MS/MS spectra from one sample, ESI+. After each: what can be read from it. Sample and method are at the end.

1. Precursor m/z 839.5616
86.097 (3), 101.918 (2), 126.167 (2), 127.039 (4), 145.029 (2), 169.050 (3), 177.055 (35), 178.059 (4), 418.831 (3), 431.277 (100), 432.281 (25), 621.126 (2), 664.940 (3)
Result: The ion is C48H80NaO10+. This ion alone may not settle the call. Confidence 0.96. It comes off at 3.9 min.
Peak formulas, by exact mass: 177.055 C10H9O3+ | 431.277 C24H40NaO5+

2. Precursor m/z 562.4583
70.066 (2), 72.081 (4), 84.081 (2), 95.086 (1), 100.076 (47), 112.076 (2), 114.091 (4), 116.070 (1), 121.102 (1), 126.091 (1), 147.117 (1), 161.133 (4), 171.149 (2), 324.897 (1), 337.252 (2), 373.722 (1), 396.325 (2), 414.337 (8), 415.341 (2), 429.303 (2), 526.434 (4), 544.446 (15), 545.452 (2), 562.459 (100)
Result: Tentative: N-acetyl-spermidine-CDCA (C33H59N3O4, [M+H]+), CC(=O)NCCCCNCCCNC(=O)CCC(C)C1CCC2C3C(O)CC4CC(O)CCC4(C)C3CCC12C, or a close isomer. It comes off at 3.9 min.
Peak formulas, by exact mass: 72.081 C4H10N+ | 100.076 C5H10NO+ | 112.076 C6H10NO+ | 171.149 C9H19N2O+ | 414.337 C27H44NO2+ | 544.446 C33H58N3O3+ (H2O lost) | 562.459 C33H60N3O4+ (precursor)

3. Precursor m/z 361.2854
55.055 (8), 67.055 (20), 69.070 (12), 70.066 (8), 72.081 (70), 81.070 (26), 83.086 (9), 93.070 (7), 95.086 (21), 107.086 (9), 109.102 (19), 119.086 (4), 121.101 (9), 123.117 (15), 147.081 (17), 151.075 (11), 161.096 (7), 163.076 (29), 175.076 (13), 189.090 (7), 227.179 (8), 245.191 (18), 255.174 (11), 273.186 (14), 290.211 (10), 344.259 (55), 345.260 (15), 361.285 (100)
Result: The ion is C22H37N2O2+. Confidence 0.99. It comes off at 3.9 min.
Peak formulas, by exact mass: 55.055 C4H7+ | 67.055 C5H7+ | 69.070 C5H9+ | 70.066 C4H8N+ | 72.081 C4H10N+ | 81.070 C6H9+ | 83.086 C6H11+ | 93.070 C7H9+ | 95.086 C7H11+ | 107.086 C8H11+ | 109.102 C8H13+ | 119.086 C9H11+ | 121.101 C9H13+ | 123.117 C9H15+ | 147.081 C10H11O+ | 151.075 C9H11O2+ | 161.096 C11H13O+ | 163.076 C10H11O2+ | 175.076 C11H11O2+ | 227.179 C17H23+ | 245.191 C17H25O+ | 273.186 C18H25O2+ (C4H12N2 lost) | 290.211 C18H28NO2+ (C4H9N lost) | 344.259 C22H34NO2+ (NH3 lost) | 361.285 C22H37N2O2+ (precursor)

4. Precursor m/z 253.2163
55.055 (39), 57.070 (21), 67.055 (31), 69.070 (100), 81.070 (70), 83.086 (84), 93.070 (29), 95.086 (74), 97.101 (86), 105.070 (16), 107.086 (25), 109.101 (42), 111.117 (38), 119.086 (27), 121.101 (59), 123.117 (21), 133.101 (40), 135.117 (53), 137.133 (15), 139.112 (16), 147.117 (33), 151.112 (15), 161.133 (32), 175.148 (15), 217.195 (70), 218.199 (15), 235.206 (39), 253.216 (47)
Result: The ion is C16H29O2+. Class: Fatty Acyls. Confidence 1.00. It comes off at 3.9 min.
Peak formulas, by exact mass: 55.055 C4H7+ | 57.070 C4H9+ | 67.055 C5H7+ | 69.070 C5H9+ | 81.070 C6H9+ | 83.086 C6H11+ | 93.070 C7H9+ | 95.086 C7H11+ | 97.101 C7H13+ | 105.070 C8H9+ | 107.086 C8H11+ | 109.101 C8H13+ | 111.117 C8H15+ | 119.086 C9H11+ | 121.101 C9H13+ | 123.117 C9H15+ | 133.101 C10H13+ | 135.117 C10H15+ | 137.133 C10H17+ | 139.112 C9H15O+ | 151.112 C10H15O+ | 175.148 C13H19+ (C3H10O2 lost) | 217.195 C16H25+ (2 H2O lost) | 235.206 C16H27O+ (H2O lost) | 253.216 C16H29O2+ (precursor)

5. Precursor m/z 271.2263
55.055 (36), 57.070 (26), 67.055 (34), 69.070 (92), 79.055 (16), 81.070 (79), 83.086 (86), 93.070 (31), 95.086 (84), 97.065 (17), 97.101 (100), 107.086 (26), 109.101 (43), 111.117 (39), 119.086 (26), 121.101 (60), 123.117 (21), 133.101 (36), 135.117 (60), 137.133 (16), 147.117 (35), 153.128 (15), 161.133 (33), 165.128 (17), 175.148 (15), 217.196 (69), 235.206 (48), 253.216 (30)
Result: Level 3: related to FA 16:1, with +O (+15.9949 Da). Ion C16H31O3+, neutral C16H30O3. Likely change: an extra oxygen (hydroxylated or oxidized form). Treat the relationship as a lead only. It comes off at 4.0 min.
Peak formulas, by exact mass: 55.055 C4H7+ | 57.070 C4H9+ | 67.055 C5H7+ | 69.070 C5H9+ | 79.055 C6H7+ | 81.070 C6H9+ | 83.086 C6H11+ | 93.070 C7H9+ | 95.086 C7H11+ | 97.065 C6H9O+ | 97.101 C7H13+ | 107.086 C8H11+ | 109.101 C8H13+ | 111.117 C8H15+ | 121.101 C9H13+ | 123.117 C9H15+ | 135.117 C10H15+ | 137.133 C10H17+ | 153.128 C10H17O+ | 235.206 C16H27O+ (2 H2O lost) | 253.216 C16H29O2+ (H2O lost)

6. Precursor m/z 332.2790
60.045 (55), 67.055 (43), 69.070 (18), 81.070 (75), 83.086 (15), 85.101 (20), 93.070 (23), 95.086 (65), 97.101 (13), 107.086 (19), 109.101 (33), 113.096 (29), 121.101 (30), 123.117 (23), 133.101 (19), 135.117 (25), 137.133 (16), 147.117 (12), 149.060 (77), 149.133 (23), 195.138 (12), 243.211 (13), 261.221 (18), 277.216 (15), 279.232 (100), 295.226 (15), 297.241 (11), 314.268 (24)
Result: The ion is C18H38NO4+. Confidence 1.00. It comes off at 4.0 min.
Peak formulas, by exact mass: 67.055 C5H7+ | 69.070 C5H9+ | 81.070 C6H9+ | 83.086 C6H11+ | 85.101 C6H13+ | 93.070 C7H9+ | 95.086 C7H11+ | 97.101 C7H13+ | 107.086 C8H11+ | 109.101 C8H13+ | 113.096 C7H13O+ | 121.101 C9H13+ | 123.117 C9H15+ | 133.101 C10H13+ | 135.117 C10H15+ | 137.133 C10H17+ | 147.117 C11H15+ | 149.133 C11H17+ | 243.211 C18H27+ (H11NO4 lost) | 261.221 C18H29O+ (H9NO3 lost) | 279.232 C18H31O2+ (2 H2O + NH3 lost) | 314.268 C18H36NO3+ (H2O lost)

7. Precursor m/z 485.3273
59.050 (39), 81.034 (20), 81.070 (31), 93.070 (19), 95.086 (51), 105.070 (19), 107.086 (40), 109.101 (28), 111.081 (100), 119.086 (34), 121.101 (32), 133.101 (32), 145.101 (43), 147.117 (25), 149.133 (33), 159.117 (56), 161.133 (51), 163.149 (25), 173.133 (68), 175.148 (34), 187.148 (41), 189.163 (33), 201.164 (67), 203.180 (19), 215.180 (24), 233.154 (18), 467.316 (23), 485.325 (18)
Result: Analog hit: Asiatic Acid | CC1CCC2(C(=O)O)CCC3(C)C(=CCC4C5(C)CC(O)C(O)C(C)(CO)C5CCC43C)C2C1C | [M+H-H2O]+ | delta +13.9793 | +O -H2. That gives C30H45O5+. The link is tentative. It comes off at 4.0 min.
Peak formulas, by exact mass: 81.034 C5H5O+ | 81.070 C6H9+ | 93.070 C7H9+ | 95.086 C7H11+ | 105.070 C8H9+ | 107.086 C8H11+ | 109.101 C8H13+ | 119.086 C9H11+ | 121.101 C9H13+ | 133.101 C10H13+ | 145.101 C11H13+ | 147.117 C11H15+ | 149.133 C11H17+ | 159.117 C12H15+ | 161.133 C12H17+ | 163.149 C12H19+ | 173.133 C13H17+ | 175.148 C13H19+ | 187.148 C14H19+ | 189.163 C14H21+ | 201.164 C15H21+ | 203.180 C15H23+ | 215.180 C16H23+ | 233.154 C15H21O2+ | 467.316 C30H43O4+ (H2O lost) | 485.325 C30H45O5+ (precursor)

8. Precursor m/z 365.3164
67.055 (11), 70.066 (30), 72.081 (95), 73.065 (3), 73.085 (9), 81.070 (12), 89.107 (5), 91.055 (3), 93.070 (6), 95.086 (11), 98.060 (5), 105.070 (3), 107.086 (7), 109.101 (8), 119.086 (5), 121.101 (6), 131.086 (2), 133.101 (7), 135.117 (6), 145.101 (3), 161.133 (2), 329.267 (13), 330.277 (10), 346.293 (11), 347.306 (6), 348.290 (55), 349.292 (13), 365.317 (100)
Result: The ion is C22H41N2O2+. Confidence 0.99. It comes off at 4.0 min.
Peak formulas, by exact mass: 67.055 C5H7+ | 70.066 C4H8N+ | 72.081 C4H10N+ | 81.070 C6H9+ | 89.107 C4H13N2+ | 93.070 C7H9+ | 95.086 C7H11+ | 98.060 C5H8NO+ | 107.086 C8H11+ | 109.101 C8H13+ | 119.086 C9H11+ | 121.101 C9H13+ | 133.101 C10H13+ | 135.117 C10H15+ | 347.306 C22H39N2O+ (H2O lost) | 348.290 C22H38NO2+ (NH3 lost) | 365.317 C22H41N2O2+ (precursor)

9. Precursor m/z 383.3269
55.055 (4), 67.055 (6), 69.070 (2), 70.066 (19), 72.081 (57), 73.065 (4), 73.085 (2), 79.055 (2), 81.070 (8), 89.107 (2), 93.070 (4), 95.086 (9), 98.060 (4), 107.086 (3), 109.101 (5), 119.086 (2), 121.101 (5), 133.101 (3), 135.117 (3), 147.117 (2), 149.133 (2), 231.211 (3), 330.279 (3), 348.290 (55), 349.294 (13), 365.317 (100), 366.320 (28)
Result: Ion C22H43N2O3+, likely [M+H]+ of C22H42N2O3; structure open. Confidence 0.97. It comes off at 4.0 min.
Peak formulas, by exact mass: 67.055 C5H7+ | 70.066 C4H8N+ | 72.081 C4H10N+ | 73.065 C4H9O+ | 81.070 C6H9+ | 95.086 C7H11+ | 98.060 C5H8NO+ | 109.101 C8H13+ | 121.101 C9H13+ | 348.290 C22H38NO2+ (H2O + NH3 lost) | 365.317 C22H41N2O2+ (H2O lost)

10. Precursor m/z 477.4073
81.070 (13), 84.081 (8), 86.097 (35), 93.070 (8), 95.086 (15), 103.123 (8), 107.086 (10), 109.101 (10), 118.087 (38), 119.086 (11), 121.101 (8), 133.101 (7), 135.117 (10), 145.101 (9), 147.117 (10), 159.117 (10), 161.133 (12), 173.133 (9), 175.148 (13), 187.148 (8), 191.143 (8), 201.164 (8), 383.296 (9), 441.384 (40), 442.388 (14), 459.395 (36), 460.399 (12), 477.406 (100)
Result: Ion C29H53N2O3+, likely [M+H]+ of C29H52N2O3; structure open. Class: Steroids and steroid derivatives. Confidence 0.91. It comes off at 4.0 min.
Candidates for C29H52N2O3 [M+H]+, with the chance of each: CC(CCC(=O)NCCCCCN)C1CCC2C3CC(O)C4CC(O)CCC4(C)C3CCC12C (in silico) 0.19 | none of these 0.81
Peak formulas, by exact mass: 81.070 C6H9+ | 84.081 C5H10N+ | 86.097 C5H12N+ | 93.070 C7H9+ | 95.086 C7H11+ | 103.123 C5H15N2+ | 107.086 C8H11+ | 109.101 C8H13+ | 118.087 C5H12NO2+ | 119.086 C9H11+ | 121.101 C9H13+ | 133.101 C10H13+ | 135.117 C10H15+ | 145.101 C11H13+ | 147.117 C11H15+ | 159.117 C12H15+ | 161.133 C12H17+ | 173.133 C13H17+ | 175.148 C13H19+ | 187.148 C14H19+ | 191.143 C13H19O+ | 201.164 C15H21+ | 441.384 C29H49N2O+ (2 H2O lost) | 459.395 C29H51N2O2+ (H2O lost) | 477.406 C29H53N2O3+ (precursor)

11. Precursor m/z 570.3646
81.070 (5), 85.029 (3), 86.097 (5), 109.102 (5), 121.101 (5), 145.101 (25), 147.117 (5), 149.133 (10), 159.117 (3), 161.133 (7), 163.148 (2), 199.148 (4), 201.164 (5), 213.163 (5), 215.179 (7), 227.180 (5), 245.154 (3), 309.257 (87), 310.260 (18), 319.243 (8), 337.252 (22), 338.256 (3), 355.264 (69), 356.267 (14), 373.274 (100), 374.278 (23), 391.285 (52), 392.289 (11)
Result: Ion C30H52NO9+, likely [M+NH4]+ of C30H48O9; structure open. Class: Steroids and steroid derivatives. Confidence 0.98. It comes off at 4.0 min.
Peak formulas, by exact mass: 81.070 C6H9+ | 109.102 C8H13+ | 121.101 C9H13+ | 145.101 C11H13+ | 147.117 C11H15+ | 149.133 C11H17+ | 161.133 C12H17+ | 199.148 C15H19+ | 201.164 C15H21+ | 213.163 C16H21+ | 215.179 C16H23+ | 227.180 C17H23+ | 309.257 C23H33+ | 373.274 C24H37O3+ | 391.285 C24H39O4+

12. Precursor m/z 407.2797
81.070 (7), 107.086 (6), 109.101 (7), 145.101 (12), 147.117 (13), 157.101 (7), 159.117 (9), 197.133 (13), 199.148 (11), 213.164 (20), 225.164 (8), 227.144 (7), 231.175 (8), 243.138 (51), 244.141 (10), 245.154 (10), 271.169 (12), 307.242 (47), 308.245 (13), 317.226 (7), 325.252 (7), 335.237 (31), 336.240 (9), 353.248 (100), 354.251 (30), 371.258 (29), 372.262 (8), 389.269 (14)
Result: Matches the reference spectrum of 3-alpha-7-beta-12-keto. Formula C24H38O5, ion [M+H]+, structure CC(CCC(=O)O)C1CCC2C3C(O)CC4CC(O)CCC4(C)C3CC(=O)C12C. Compound class: Lipids and lipid-like molecules / Steroids and steroid derivatives. It comes off at 4.0 min.
Peak formulas, by exact mass: 81.070 C6H9+ | 107.086 C8H11+ | 109.101 C8H13+ | 145.101 C11H13+ | 147.117 C11H15+ | 157.101 C12H13+ | 159.117 C12H15+ | 197.133 C15H17+ | 199.148 C15H19+ | 213.164 C16H21+ | 231.175 C16H23O+ | 245.154 C16H21O2+ | 307.242 C23H31+ | 317.226 C24H29+ (H10O5 lost) | 325.252 C23H33O+ (CH6O4 lost) | 335.237 C24H31O+ (H8O4 lost) | 353.248 C24H33O2+ (3 H2O lost) | 371.258 C24H35O3+ (2 H2O lost) | 389.269 C24H37O4+ (H2O lost)

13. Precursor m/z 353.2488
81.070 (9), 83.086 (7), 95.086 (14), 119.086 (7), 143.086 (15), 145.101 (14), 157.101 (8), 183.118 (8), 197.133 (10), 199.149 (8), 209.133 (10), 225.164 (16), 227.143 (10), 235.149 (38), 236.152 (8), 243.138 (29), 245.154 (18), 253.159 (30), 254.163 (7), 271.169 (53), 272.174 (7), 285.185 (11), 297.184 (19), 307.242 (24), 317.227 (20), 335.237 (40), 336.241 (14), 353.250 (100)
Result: The ion is C24H33O2+. Class: Steroids and steroid derivatives. Possibly formed in the source. Confidence 0.99. May be an in-source fragment of scan 12. It comes off at 4.0 min.
Peak formulas, by exact mass: 81.070 C6H9+ | 83.086 C6H11+ | 95.086 C7H11+ | 119.086 C9H11+ | 143.086 C11H11+ | 145.101 C11H13+ | 157.101 C12H13+ | 183.118 C14H15+ | 197.133 C15H17+ | 199.149 C15H19+ | 209.133 C16H17+ | 225.164 C17H21+ | 227.143 C16H19O+ | 235.149 C18H19+ | 243.138 C16H19O2+ | 245.154 C16H21O2+ | 253.159 C18H21O+ | 271.169 C18H23O2+ (C6H10 lost) | 285.185 C19H25O2+ (C5H8 lost) | 297.184 C20H25O2+ (C4H8 lost) | 307.242 C23H31+ (CH2O2 lost) | 317.227 C24H29+ (2 H2O lost) | 335.237 C24H31O+ (H2O lost) | 353.250 C24H33O2+ (precursor)

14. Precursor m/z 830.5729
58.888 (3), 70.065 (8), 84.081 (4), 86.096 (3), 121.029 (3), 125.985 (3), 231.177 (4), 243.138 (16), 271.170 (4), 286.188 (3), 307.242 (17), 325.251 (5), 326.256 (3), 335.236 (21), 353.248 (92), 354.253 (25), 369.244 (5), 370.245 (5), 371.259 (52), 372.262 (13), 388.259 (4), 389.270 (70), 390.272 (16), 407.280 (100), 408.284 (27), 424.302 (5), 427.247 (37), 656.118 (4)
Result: No annotation. It comes off at 4.0 min.

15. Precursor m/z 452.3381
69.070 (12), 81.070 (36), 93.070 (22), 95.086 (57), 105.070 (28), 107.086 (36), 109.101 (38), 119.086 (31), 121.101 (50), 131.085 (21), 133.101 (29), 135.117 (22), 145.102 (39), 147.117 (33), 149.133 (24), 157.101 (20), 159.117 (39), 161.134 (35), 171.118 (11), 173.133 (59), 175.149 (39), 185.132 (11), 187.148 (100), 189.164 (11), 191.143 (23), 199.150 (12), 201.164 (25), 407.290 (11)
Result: The ion is C26H46NO5+. Confidence 0.99. It comes off at 4.0 min.
Peak formulas, by exact mass: 69.070 C5H9+ | 81.070 C6H9+ | 93.070 C7H9+ | 95.086 C7H11+ | 105.070 C8H9+ | 107.086 C8H11+ | 109.101 C8H13+ | 119.086 C9H11+ | 121.101 C9H13+ | 131.085 C10H11+ | 133.101 C10H13+ | 135.117 C10H15+ | 145.102 C11H13+ | 147.117 C11H15+ | 149.133 C11H17+ | 157.101 C12H13+ | 159.117 C12H15+ | 171.118 C13H15+ | 173.133 C13H17+ | 175.149 C13H19+ | 185.132 C14H17+ | 187.148 C14H19+ | 189.164 C14H21+ | 191.143 C13H19O+ | 201.164 C15H21+

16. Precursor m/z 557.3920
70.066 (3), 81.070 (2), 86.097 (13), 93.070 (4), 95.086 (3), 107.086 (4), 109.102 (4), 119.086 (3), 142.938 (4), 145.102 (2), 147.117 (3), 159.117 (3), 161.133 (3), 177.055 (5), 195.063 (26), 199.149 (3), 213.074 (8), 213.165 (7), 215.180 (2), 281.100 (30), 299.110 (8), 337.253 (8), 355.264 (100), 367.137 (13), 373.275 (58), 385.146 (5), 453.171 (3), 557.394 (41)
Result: Unknown. It comes off at 4.0 min.

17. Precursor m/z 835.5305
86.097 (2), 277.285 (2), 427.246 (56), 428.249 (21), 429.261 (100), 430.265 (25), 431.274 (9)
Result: The ion is C48H76NaO10+. Class: Steroids and steroid derivatives. Confidence 1.00. It comes off at 4.0 min.
Peak formulas, by exact mass: 427.246 C24H36NaO5+ | 429.261 C24H38NaO5+ | 431.274 C33H35+

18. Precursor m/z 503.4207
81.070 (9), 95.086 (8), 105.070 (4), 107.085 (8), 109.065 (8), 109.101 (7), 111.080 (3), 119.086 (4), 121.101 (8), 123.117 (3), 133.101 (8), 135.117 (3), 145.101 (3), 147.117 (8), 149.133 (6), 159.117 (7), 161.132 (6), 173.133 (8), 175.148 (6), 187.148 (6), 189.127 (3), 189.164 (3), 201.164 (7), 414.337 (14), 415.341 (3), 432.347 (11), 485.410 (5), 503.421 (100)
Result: Tentative composition C31H55N2O3+. Confidence 0.51. It comes off at 4.1 min.
Candidates for C31H54N2O3 [M+H]+, with the chance of each: CC(CCC(=O)NCCCN1CCCC1)C1CCC2C3C(O)CC4CC(O)CCC4(C)C3CCC12C 0.11 | CC(CCC(=O)NCCCN1CCCC1)C1CCC2C3CC(O)C4CC(O)CCC4(C)C3CCC12C (in silico) 0.03 | none of these 0.86
Peak formulas, by exact mass: 81.070 C6H9+ | 95.086 C7H11+ | 105.070 C8H9+ | 107.085 C8H11+ | 109.065 C7H9O+ | 109.101 C8H13+ | 111.080 C7H11O+ | 119.086 C9H11+ | 121.101 C9H13+ | 123.117 C9H15+ | 133.101 C10H13+ | 135.117 C10H15+ | 145.101 C11H13+ | 147.117 C11H15+ | 149.133 C11H17+ | 159.117 C12H15+ | 161.132 C12H17+ | 173.133 C13H17+ | 175.148 C13H19+ | 187.148 C14H19+ | 189.127 C13H17O+ | 189.164 C14H21+ | 201.164 C15H21+ | 414.337 C27H44NO2+ (C4H11NO lost) | 432.347 C27H46NO3+ (C4H9N lost) | 485.410 C31H53N2O2+ (H2O lost) | 503.421 C31H55N2O3+ (precursor)

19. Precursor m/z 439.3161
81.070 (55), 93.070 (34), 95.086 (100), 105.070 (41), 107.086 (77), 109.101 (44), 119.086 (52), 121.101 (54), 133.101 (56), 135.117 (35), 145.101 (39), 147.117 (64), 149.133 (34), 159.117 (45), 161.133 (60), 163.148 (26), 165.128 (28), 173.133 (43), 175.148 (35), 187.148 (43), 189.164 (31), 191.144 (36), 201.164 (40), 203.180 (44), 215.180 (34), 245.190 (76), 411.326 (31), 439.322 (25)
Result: The ion is C24H43N2O5+. This ion alone may not settle the call. Confidence 0.93. It comes off at 4.1 min.
Peak formulas, by exact mass: 81.070 C6H9+ | 93.070 C7H9+ | 95.086 C7H11+ | 105.070 C8H9+ | 107.086 C8H11+ | 109.101 C8H13+ | 119.086 C9H11+ | 121.101 C9H13+ | 133.101 C10H13+ | 135.117 C10H15+ | 145.101 C11H13+ | 147.117 C11H15+ | 149.133 C11H17+ | 159.117 C12H15+ | 161.133 C12H17+ | 163.148 C12H19+ | 165.128 C11H17O+ | 173.133 C13H17+ | 175.148 C13H19+ | 187.148 C14H19+ | 189.164 C14H21+ | 191.144 C13H19O+ | 201.164 C15H21+ | 203.180 C15H23+ | 215.180 C16H23+ | 245.190 C17H25O+ | 439.322 C24H43N2O5+ (precursor)

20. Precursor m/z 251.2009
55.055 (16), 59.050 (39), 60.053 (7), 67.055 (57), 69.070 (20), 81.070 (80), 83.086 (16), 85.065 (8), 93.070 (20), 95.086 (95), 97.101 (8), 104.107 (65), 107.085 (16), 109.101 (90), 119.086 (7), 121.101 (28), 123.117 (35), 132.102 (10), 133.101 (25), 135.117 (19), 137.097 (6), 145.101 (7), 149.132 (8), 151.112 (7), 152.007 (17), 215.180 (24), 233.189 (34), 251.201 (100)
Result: The ion is C16H27O2+. Confidence 1.00. It comes off at 4.1 min.
Peak formulas, by exact mass: 55.055 C4H7+ | 59.050 C3H7O+ | 67.055 C5H7+ | 69.070 C5H9+ | 81.070 C6H9+ | 83.086 C6H11+ | 85.065 C5H9O+ | 93.070 C7H9+ | 95.086 C7H11+ | 97.101 C7H13+ | 107.085 C8H11+ | 109.101 C8H13+ | 119.086 C9H11+ | 121.101 C9H13+ | 123.117 C9H15+ | 133.101 C10H13+ | 135.117 C10H15+ | 137.097 C9H13O+ | 149.132 C11H17+ | 151.112 C10H15O+ | 215.180 C16H23+ (2 H2O lost) | 251.201 C16H27O2+ (precursor)

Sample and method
Organism or sample type: Mus musculus
Instrument: QExactive
Study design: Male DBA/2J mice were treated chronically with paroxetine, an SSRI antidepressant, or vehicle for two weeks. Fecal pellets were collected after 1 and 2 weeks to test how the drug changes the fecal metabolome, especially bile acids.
Material: feces
Strain: DBA/2J
Time: 2 weeks
Project: Mouse Paroxetine administration
